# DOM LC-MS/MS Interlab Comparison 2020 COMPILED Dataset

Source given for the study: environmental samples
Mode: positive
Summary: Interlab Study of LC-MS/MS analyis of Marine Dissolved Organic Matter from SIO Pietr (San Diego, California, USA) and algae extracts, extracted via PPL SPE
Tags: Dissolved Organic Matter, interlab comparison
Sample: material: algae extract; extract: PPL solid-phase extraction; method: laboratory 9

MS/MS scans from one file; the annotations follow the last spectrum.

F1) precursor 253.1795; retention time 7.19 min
67.0548	145	C5H7+
69.0705	212	C5H9+
81.0704	228	C6H9+
85.0653	192	C5H9O+
95.0859	302	C7H11+
97.1015	146	C7H13+
105.0701	156	C8H9+
107.0857	245	C8H11+
109.0652	145	C7H9O+
109.1014	279	C8H13+
113.0963	168	C7H13O+
119.0857	240	C9H11+
121.1013	165	C9H13+
123.0805	171	C8H11O+
133.1011	197	C10H13+
137.0959	164	C9H13O+
147.1168	206	C11H15+
161.0959	340
161.1322	159	C12H17+ (loss of C3H8O3)
165.1272	143	C11H17O+ (loss of C4H8O2)
177.1272	198	C12H17O+ (loss of C3H8O2)
179.1428	222	C12H19O+ (loss of C3H6O2)
193.1221	194	C12H17O2+ (loss of C3H8O)
193.1585	247	C13H21O+ (loss of C2H4O2)
221.1533	999	C14H21O2+ (loss of CH4O)
235.1330	281
235.1694	181	C15H23O2+ (loss of H2O)
253.1792	294	precursor
F2) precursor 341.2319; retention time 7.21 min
57.0342	349	C3H5O+
67.0549	175	C5H7+
69.0705	172	C5H9+
81.0704	405	C6H9+
91.0578	184
93.0703	234	C7H9+
95.0859	393	C7H11+
97.0652	235	C6H9O+
99.0808	999	C6H11O+
105.0702	168	C8H9+
107.0858	245	C8H11+
109.0650	188	C7H9O+
109.1014	222	C8H13+
119.0856	247	C9H11+
121.1012	244	C9H13+
123.0806	241	C8H11O+
131.0855	217	C10H11+
133.1010	237	C10H13+
145.1009	186	C11H13+
147.1166	201	C11H15+
149.0961	256	C10H13O+
159.1166	184	C12H15+
207.1379	182	C13H19O2+
217.1581	172
273.1844	431	C18H25O2+ (loss of CH8O3)
291.1950	659	C18H27O3+ (loss of CH6O2)
305.2108	421	C19H29O3+ (loss of 2 H2O)
323.2213	243	C19H31O4+ (loss of H2O)
F3) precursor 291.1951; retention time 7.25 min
79.0554	66
81.0710	101
91.0553	73	C7H7+
93.0709	94	C7H9+
95.0865	100	C7H11+
105.0708	107	C8H9+
107.0858	96	C8H11+
109.1014	71	C8H13+
119.0857	143	C9H11+
121.1013	94
123.0805	91	C8H11O+
131.0855	125	C10H11+
133.1012	160	C10H13+
135.0804	105	C9H11O+
137.0960	67
145.1011	136	C11H13+
147.0803	122	C10H11O+
147.1167	68	C11H15+
149.0960	126
157.1010	76	C12H13+
159.1167	67	C12H15+
161.0959	178	C11H13O+
163.1115	73	C11H15O+
175.1116	95	C12H15O+
245.1898	308	C17H25O+ (loss of CH2O2)
255.1740	85	C18H23O+ (loss of 2 H2O)
273.1845	999	C18H25O2+ (loss of H2O)
291.1949	530	precursor
F4) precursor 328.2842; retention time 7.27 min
69.0705	52	C5H9+
100.1124	136	C6H14N+
114.1279	177	C7H16N+
128.1434	999	C8H18N+
182.1539	62	C11H20NO+
214.1799	192	C12H24NO2+
328.2837	84	precursor
F5) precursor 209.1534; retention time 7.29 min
69.0705	231	C5H9+
81.0704	147	C6H9+
85.0653	72	C5H9O+
93.0703	129	C7H9+
95.0859	152	C7H11+
99.0808	84	C6H11O+
105.0702	82	C8H9+
107.0858	363	C8H11+
109.1014	446	C8H13+
117.9597	99
121.1013	220	C9H13+ (loss of C4H8O2)
123.0806	81	C8H11O+ (loss of C5H10O)
123.1169	999	C9H15+ (loss of C4H6O2)
125.0961	111	C8H13O+ (loss of C5H8O)
131.0855	75	C10H11+ (loss of C3H10O2)
133.1011	735	C10H13+ (loss of C3H8O2)
135.0804	149	C9H11O+ (loss of C4H10O)
135.1168	133	C10H15+ (loss of C3H6O2)
149.0960	131	C10H13O+ (loss of C3H8O)
149.1324	227	C11H17+ (loss of C2H4O2)
151.1117	87	C10H15O+ (loss of C3H6O)
163.1479	430	C12H19+ (loss of CH2O2)
167.1429	308	C11H19O+ (loss of C2H2O)
173.1324	199	C13H17+ (loss of 2 H2O)
185.9276	170
191.1428	290	C13H19O+ (loss of H2O)
203.9382	697
209.1534	771	precursor
F6) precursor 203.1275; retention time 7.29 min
55.0550	123	C4H7+
69.0705	129	C5H9+
79.0548	23
83.0860	999	C6H11+
93.0703	44	C7H9+
95.0860	28
111.0807	772	C7H11O+ (loss of C3H8O3)
121.0649	43	C8H9O+ (loss of C2H10O3)
125.0962	52	C8H13O+ (loss of C2H6O3)
129.0910	72	C7H13O2+ (loss of C3H6O2)
133.0647	27
139.0753	395	C8H11O2+ (loss of C2H8O2)
143.1066	203	C8H15O2+ (loss of C2H4O2)
157.0858	410	C8H13O3+ (loss of C2H6O)
171.1014	47	C9H15O3+ (loss of CH4O)
189.1120	960	C9H17O4+ (loss of CH2)
F7) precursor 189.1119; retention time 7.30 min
55.0550	139	C4H7+
69.0705	120	C5H9+
79.0548	28
83.0861	999	C6H11+
93.0704	49	C7H9+ (loss of C2H8O4)
95.0859	23
111.0807	703	C7H11O+ (loss of C2H6O3)
119.0856	23
121.0649	39
121.9729	33
125.0962	30
129.0911	73	C7H13O2+ (loss of C2H4O2)
133.1011	21
139.0753	261	C8H11O2+ (loss of CH6O2)
143.1066	143	C8H15O2+ (loss of CH2O2)
147.0803	21
147.1166	28
157.0858	303	C8H13O3+ (loss of CH4O)
161.0959	29
171.1015	25
171.1167	23
175.0964	45	C8H15O4+ (loss of CH2)
189.1120	479	precursor
F8) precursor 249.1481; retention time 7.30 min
59.0499	301	C3H7O+
69.0341	63	C4H5O+
107.0859	83	C8H11+
109.0650	59	C7H9O+
109.1015	77	C8H13+
119.0857	126	C9H11+
121.1013	83	C9H13+
133.0648	90	C9H9O+
133.1012	112	C10H13+
135.1168	61	C10H15+
137.0960	247	C9H13O+
145.1011	143	C11H13+
147.0803	73	C10H11O+
147.1167	231	C11H15+
157.1011	73	C12H13+ (loss of C3H8O3)
159.1167	168	C12H15+ (loss of C3H6O3)
161.0960	152	C11H13O+ (loss of C4H8O2)
161.1323	338	C12H17+ (loss of C3H4O3)
171.1167	82	C13H15+ (loss of C2H6O3)
175.1117	68	C12H15O+ (loss of C3H6O2)
175.1480	130	C13H19+ (loss of C2H2O3)
185.1324	293	C14H17+ (loss of CH2O2 + H2O)
187.1480	67	C14H19+ (loss of CH2O3)
189.1272	166	C13H17O+ (loss of C2H4O2)
203.1429	681	C14H19O+ (loss of CH2O2)
213.1273	169	C15H17O+ (loss of 2 H2O)
231.1377	394	C15H19O2+ (loss of H2O)
249.1481	999	precursor
F9) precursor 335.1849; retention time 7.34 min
69.0341	82	C4H5O+
93.0704	59	C7H9+
95.0860	64	C7H11+
107.0858	70	C8H11+
109.0650	65	C7H9O+
109.1015	70	C8H13+
111.0442	63	C6H7O2+
121.0285	72	C7H5O2+
121.1011	75	C9H13+
123.0805	77	C8H11O+
131.0853	56	C10H11+
137.0596	187	C8H9O2+
137.0961	58	C9H13O+
161.0958	57	C11H13O+
163.0750	67	C10H11O2+
175.0751	70	C11H11O2+
189.0907	57	C12H13O2+
191.0701	57	C11H11O3+
205.0861	69	C12H13O3+
239.1424	90	C17H19O+ (loss of C2H8O4)
257.1532	208	C17H21O2+ (loss of C2H6O3)
267.1375	71	C18H19O2+ (loss of CH8O3)
275.1639	176	C17H23O3+ (loss of C2H4O2)
285.1480	194	C18H21O3+ (loss of CH6O2)
296.9726	135
303.1587	999	C18H23O4+ (loss of CH4O)
314.9831	75
335.1838	350	precursor
F10) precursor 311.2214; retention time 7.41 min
55.0550	177	C4H7+
67.0549	311	C5H7+
69.0705	279	C5H9+
81.0704	380	C6H9+
83.0860	348	C6H11+
85.0653	175	C5H9O+
93.0702	269	C7H9+
95.0859	498	C7H11+
97.1016	224	C7H13+
107.0858	370	C8H11+
109.1014	277	C8H13+
111.0806	266	C7H11O+
119.0857	291	C9H11+
121.1014	253	C9H13+
123.0806	240	C8H11O+
125.0961	300	C8H13O+
131.0855	177	C10H11+
133.1011	257	C10H13+
135.1167	204	C10H15+
137.0959	196	C9H13O+
145.1010	224	C11H13+
147.1167	233	C11H15+
159.1166	219	C12H15+
163.1115	249	C11H15O+
257.1896	171	C18H25O+ (loss of 3 H2O)
275.2002	999	C18H27O2+ (loss of 2 H2O)
293.2108	428	C18H29O3+ (loss of H2O)
311.2216	285	precursor
F11) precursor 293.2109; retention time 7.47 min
67.0549	263	C5H7+
69.0705	226	C5H9+
79.0548	198	C6H7+
81.0704	289	C6H9+
83.0860	183	C6H11+
93.0703	271	C7H9+
95.0495	256	C6H7O+
95.0859	418	C7H11+
105.0702	230	C8H9+
107.0858	343	C8H11+
109.0651	186	C7H9O+
109.1014	354	C8H13+
119.0856	308	C9H11+
121.1012	284	C9H13+
123.0806	370	C8H11O+
125.0961	235	C8H13O+
133.1012	369	C10H13+
135.1168	199	C10H15+
137.0961	209	C9H13O+
145.1011	269	C11H13+
147.1166	343	C11H15+
149.0960	226	C10H13O+
151.1115	312	C10H15O+
159.1168	204	C12H15+
160.1330	333
257.1895	262	C18H25O+ (loss of 2 H2O)
275.2002	999	C18H27O2+ (loss of H2O)
293.2106	891	precursor
F12) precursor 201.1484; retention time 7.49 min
59.0499	89	C3H7O+
67.0549	87	C5H7+
71.0498	67	C4H7O+
81.0704	312	C6H9+
83.0860	210	C6H11+
93.0703	135	C7H9+
95.0859	50	C7H11+
107.0858	52	C8H11+ (loss of C3H10O3)
109.1014	80	C8H13+ (loss of C3H8O3)
111.0807	65	C7H11O+ (loss of C4H10O2)
123.0806	50	C8H11O+ (loss of C3H10O2)
123.1169	999	C9H15+ (loss of C2H6O3)
128.9509	129
129.9503	48
133.1012	312	C10H13+ (loss of CH8O3)
135.9453	69
141.1273	85	C9H17O+ (loss of C2H4O2)
145.1334	47
146.9612	126
147.9645	59
151.0752	48
151.1116	106	C10H15O+ (loss of CH6O2)
153.9556	52
155.9746	58
158.9613	49
169.1222	80	C10H17O2+ (loss of CH4O)
177.9560	54
187.1328	615	C10H19O3+ (loss of CH2)
F13) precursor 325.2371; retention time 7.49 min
55.0550	266	C4H7+
57.0343	266	C3H5O+
67.0549	401	C5H7+
69.0705	259	C5H9+
79.0548	243	C6H7+
81.0704	676	C6H9+
83.0860	235	C6H11+
85.1017	314	C6H13+
93.0703	397	C7H9+
95.0859	627	C7H11+
97.1015	341	C7H13+
107.0858	358	C8H11+
109.1014	612	C8H13+
113.0963	404	C7H13O+
119.0857	234	C9H11+
121.1013	444	C9H13+
123.1169	256	C9H15+
125.0961	999	C8H13O+
133.1012	233	C10H13+
135.1168	340	C10H15+
137.0960	261	C9H13O+
141.1273	625	C9H17O+
155.1065	987	C9H15O2+
223.2054	544	C15H27O+
251.2002	464	C16H27O2+ (loss of C3H6O2)
289.1794	319
307.1902	237
325.2369	900	precursor
F14) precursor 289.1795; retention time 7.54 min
57.0342	69	C3H5O+
81.0705	59	C6H9+
93.0702	61	C7H9+
95.0859	64	C7H11+
105.0701	64	C8H9+
107.0857	50	C8H11+
119.0856	82	C9H11+
133.1012	61	C10H13+
135.0803	71	C9H11O+
145.1010	57	C11H13+
147.1167	55	C11H15+
149.0959	50	C10H13O+
159.0804	65	C11H11O+
159.1167	59	C12H15+
161.0959	69	C11H13O+
171.1166	57	C13H15+
173.0960	57	C12H13O+
177.0908	102	C11H13O2+
199.1115	98	C14H15O+ (loss of C4H10O2)
205.1221	58	C13H17O2+ (loss of C5H8O)
215.1429	58	C15H19O+ (loss of C3H6O2)
233.1533	70	C15H21O2+ (loss of C3H4O)
243.1739	94	C17H23O+ (loss of CH2O2)
247.1326	128	C15H19O3+ (loss of C3H6)
253.1583	92	C18H21O+ (loss of 2 H2O)
261.1845	64	C17H25O2+ (loss of CO)
271.1688	361	C18H23O2+ (loss of H2O)
289.1792	999	precursor
F15) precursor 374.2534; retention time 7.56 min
57.0343	95	C3H5O+
67.0549	91	C5H7+
85.0289	100	C4H5O2+
93.0702	84	C7H9+
109.1013	92	C8H13+
111.0806	93	C7H11O+
125.0961	195	C8H13O+
135.0803	83	C9H11O+
137.0959	119	C9H13O+
139.0752	160	C8H11O2+
139.1115	123	C9H15O+
140.0374	88
149.0960	86	C10H13O+
157.0858	191	C8H13O3+
185.1171	244	C10H17O3+
193.1222	99	C12H17O2+
216.1232	142	C10H18NO4+
217.1220	125
217.1432	85	C11H21O4+
225.1482	94	C13H21O3+
235.1327	255
253.1433	95
289.1799	185	C18H25O3+ (loss of CH11NO3)
307.1897	224
321.2056	163	C19H29O4+ (loss of 2 H2O + NH3)
325.2007	999	C18H29O5+ (loss of CH7NO)
339.2158	313
357.2272	145	C19H33O6+ (loss of NH3)
F16) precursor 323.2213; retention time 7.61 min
67.0549	126	C5H7+
79.0548	159	C6H7+
81.0704	999	C6H9+
93.0703	202	C7H9+
95.0496	248	C6H7O+
95.0859	150	C7H11+
99.0808	131	C6H11O+
107.0858	194	C8H11+
109.0650	934	C7H9O+
109.1015	141	C8H13+
119.0856	119	C9H11+
121.0649	90	C8H9O+
121.1013	204	C9H13+
123.0805	223	C8H11O+
125.0961	135	C8H13O+
131.0856	112	C10H11+
133.1012	116	C10H13+
135.0804	99	C9H11O+
145.1011	126	C11H13+
149.0959	103	C10H13O+
159.1167	95	C12H15+
161.0959	95	C11H13O+
163.1117	111	C11H15O+
273.1847	190	C18H25O2+ (loss of CH6O2)
291.1955	280	C18H27O3+ (loss of CH4O)
305.1746	159
305.2093	191
323.2203	641	precursor
F17) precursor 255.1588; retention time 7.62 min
55.9352	90
57.0707	78	C4H9+
81.0704	94	C6H9+
93.0703	84	C7H9+
95.0859	81	C7H11+
107.0494	118	C7H7O+
107.0859	84	C8H11+
109.1014	194	C8H13+
121.1013	118	C9H13+
125.0963	75	C8H13O+
135.1168	92	C10H15+
137.0961	72	C9H13O+
139.0753	112	C8H11O2+
145.1010	127	C11H13+
149.1323	94	C11H17+
151.1480	82	C11H19+
163.1116	147	C11H15O+ (loss of C3H8O3)
167.1427	76	C11H19O+ (loss of C3H4O3)
173.0959	113	C12H13O+ (loss of C2H10O3)
191.1064	118	C12H15O2+ (loss of C2H8O2)
195.1378	999	C12H19O2+ (loss of C2H4O2)
205.1221	72	C13H17O2+ (loss of CH6O2)
209.1729	88
213.9224	143
223.1326	177	C13H19O3+ (loss of CH4O)
232.0388	117
250.0496	143
255.1588	198	precursor
F18) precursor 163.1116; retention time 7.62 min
55.0187	33	C3H3O+
55.0550	26
67.0549	53	C5H7+ (loss of C6H8O)
69.0705	87	C5H9+ (loss of C6H6O)
79.0547	139	C6H7+ (loss of C5H8O)
81.0704	159	C6H9+ (loss of C5H6O)
83.0861	35	C6H11+ (loss of C5H4O)
91.0546	55	C7H7+ (loss of C4H8O)
93.0703	297	C7H9+ (loss of C4H6O)
95.0495	36	C6H7O+ (loss of C5H8)
95.0859	115	C7H11+ (loss of C4H4O)
105.0338	74	C7H5O+ (loss of C4H10)
105.0701	56	C8H9+ (loss of C3H6O)
107.0494	60	C7H7O+ (loss of C4H8)
107.0858	648	C8H11+ (loss of C3H4O)
116.9663	65
117.0700	104	C9H9+ (loss of C2H6O)
119.0856	111	C9H11+ (loss of C2H4O)
121.0649	79	C8H9O+ (loss of C3H6)
121.1013	305	C9H13+ (loss of C2H2O)
121.9570	37
135.0804	100	C9H11O+ (loss of C2H4)
135.1167	390	C10H15+ (loss of CO)
139.9672	32
139.9820	239
145.0647	51
145.1010	230	C11H13+ (loss of H2O)
163.1115	999	precursor
F19) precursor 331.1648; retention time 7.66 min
81.0705	32
93.0702	20
95.0860	38
107.0858	29
109.1013	22
134.0600	24
166.0862	64	C9H12NO2+
170.1172	25
171.1208	21
174.0911	22
188.1070	23
229.1333	999	C14H17N2O+
243.1487	42	C15H19N2O+ (loss of C3H4O3)
255.1489	70	C16H19N2O+ (loss of C2H4O3)
257.1282	261	C15H17N2O2+ (loss of C3H6O2)
271.1438	378	C16H19N2O2+ (loss of C2H4O2)
299.1387	260	C17H19N2O3+ (loss of CH4O)
303.1700	685	C17H23N2O3+ (loss of CO)
313.1560	44	C18H21N2O3+ (loss of H2O)
331.1651	160	precursor
F20) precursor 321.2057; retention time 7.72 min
81.0704	78	C6H9+
93.0703	117	C7H9+
95.0859	86	C7H11+
97.1015	64	C7H13+
105.0701	58	C8H9+
107.0858	99	C8H11+
109.1014	66	C8H13+
119.0857	68	C9H11+
121.0649	177	C8H9O+
121.1012	60	C9H13+
125.0961	71	C8H13O+
135.0804	190	C9H11O+
137.0959	60	C9H13O+
145.1010	57	C11H13+
147.0803	92	C10H11O+
159.0803	69	C11H11O+
161.0959	57	C11H13O+
163.0750	129	C10H11O2+
163.1114	61	C11H15O+
173.0959	102	C12H13O+
225.1634	58	C17H21+ (loss of C2H8O4)
243.1740	93	C17H23O+ (loss of C2H6O3)
253.1582	90	C18H21O+ (loss of CH8O3)
261.1844	110	C17H25O2+ (loss of C2H4O2)
271.1689	463	C18H23O2+ (loss of CH6O2)
289.1793	999	C18H25O3+ (loss of CH4O)
303.1588	63
321.2050	145	precursor
F21) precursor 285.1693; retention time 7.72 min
67.0549	44	C5H7+
81.0704	73	C6H9+
83.0860	48	C6H11+
93.0703	46	C7H9+
95.0859	68	C7H11+
107.0858	87	C8H11+
109.1014	95	C8H13+
116.9721	40
119.0857	52	C9H11+
121.0647	42	C8H9O+
123.0442	439	C7H7O2+
125.0598	45	C7H9O2+
133.1012	53	C10H13+
137.0598	43	C8H9O2+
147.0804	56	C10H11O+
147.1167	45	C11H15+
161.1323	182	C12H17+
171.1167	80	C13H15+
189.1272	192	C13H17O+ (loss of C2H8O4)
199.1114	52	C14H15O+ (loss of CH10O4)
207.1376	117	C13H19O2+ (loss of C2H6O3)
217.1220	49	C14H17O2+ (loss of CH8O3)
233.8995	104
235.1326	255	C14H19O3+ (loss of CH6O2)
238.8788	40
249.1849	53
253.1431	999	C14H21O4+ (loss of CH4O)
261.8947	139
F22) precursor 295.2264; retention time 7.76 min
67.0549	286	C5H7+
71.0861	385	C5H11+
79.0547	179	C6H7+
81.0704	336	C6H9+
83.0860	223	C6H11+
93.0703	346	C7H9+
95.0859	340	C7H11+
99.0808	512	C6H11O+
107.0858	303	C8H11+
109.0650	201	C7H9O+
109.1014	266	C8H13+
111.0806	215	C7H11O+
119.0855	203	C9H11+
121.1013	305	C9H13+
123.0805	208	C8H11O+
133.1011	284	C10H13+
135.1167	234	C10H15+
147.1166	197	C11H15+
149.1323	184	C11H17+
151.0752	210	C9H11O2+
151.1115	376	C10H15O+
161.1322	198	C12H17+
163.1116	186	C11H15O+
209.0782	198
259.2055	201	C18H27O+ (loss of 2 H2O)
263.1639	187
277.2159	999	C18H29O2+ (loss of H2O)
295.2260	589	precursor

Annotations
F1 (253.1795): Composition C15H25O3+; not identified further. (p = 1.00)
F2 (341.2319): Composition C19H33O5+; not identified further. (p = 1.00)
F3 (291.1951): Level 3: related to the [M+H-H2O]+ ion of Prostaglandin A1, CCCCCC(O)C=CC1C=CC(=O)C1CCCCCCC(=O)O, with -C2H4 (-28.0313 Da). That gives C18H27O3+. The scaffold is a hypothesis. Possibly an in-source product of F2.
F4 (328.2842): Composition C19H38NO3+; not identified further.
F5 (209.1534): Composition C13H21O2+; not identified further. (p = 1.00)
F6 (203.1275): Ion C10H19O4+, likely [M+H]+ of C10H18O4; structure open. Likely class: Fatty Acyls. (p = 0.99).
Ranked candidates for C10H18O4 [M+H]+: 8-ethoxy-8-oxooctanoic acid, CCOC(=O)CCCCCCC(=O)O (0.18); Dimethyl suberate, COC(=O)CCCCCCC(=O)OC (0.13); Sebacic acid, O=C(O)CCCCCCCCC(=O)O (0.09); COC(=O)CCCCCCCC(=O)O (0.08); none of these (0.52)
F7 (189.1119): Composition C9H17O4+; not identified further. Co-elutes with F6, which gives this ion as a fragment: possibly formed in the source.
F8 (249.1481): Composition C15H21O3+; not identified further. Likely class: Prenol lipids. (p = 1.00)
F9 (335.1849): Composition C19H27O5+; not identified further.
F10 (311.2214): Composition C18H31O4+; not identified further. (p = 1.00)
F11 (293.2109): Composition C18H29O3+; not identified further. May be an in-source fragment of F10.
F12 (201.1484): Ion C11H21O3+, likely [M+H]+ of C11H20O3; structure open.
Ranked candidates for C11H20O3 [M+H]+: Methyl 9-oxodecanoate, COC(=O)CCCCCCCC(C)=O (0.43); methyl (2S,4S,6R)-2,4,6-trimethyl-7-oxoheptanoate, COC(=O)C(C)CC(C)CC(C)C=O (0.05); none of these (0.52)
F13 (325.2371): Composition C19H33O4+; not identified further.
F14 (289.1795): Composition C18H25O3+; not identified further. (p = 1.00) Co-elutes with F13, which gives this ion as a fragment: possibly formed in the source.
F15 (374.2534): Ion C19H36NO6+, likely [M+NH4]+ of C19H32O6; structure open.
F16 (323.2213): Composition C19H31O4+; not identified further. (p = 1.00)
F17 (255.1588): Composition C14H23O4+; not identified further. (p = 0.99)
F18 (163.1116): Composition C11H15O+; not identified further. (p = 1.00)
F19 (331.1648): Ion C18H23N2O4+, likely [M+H]+ of C18H22N2O4; structure open.
Ranked candidates for C18H22N2O4 [M+H]+: CCC1=C(C)C(=O)NC1=Cc1[nH]c(C=O)c(CCC(=O)OC)c1C (0.30); CCC1=C(C)C(=Cc2[nH]c(C=O)c(CCC(=O)OC)c2C)NC1=O (0.05); none of these (0.65)
F20 (321.2057): Composition C19H29O4+; not identified further.
F21 (285.1693): Ion C15H25O5+, likely [M+H]+ of C15H24O5; structure open.
F22 (295.2264): Composition C18H31O3+; not identified further. (p = 1.00)
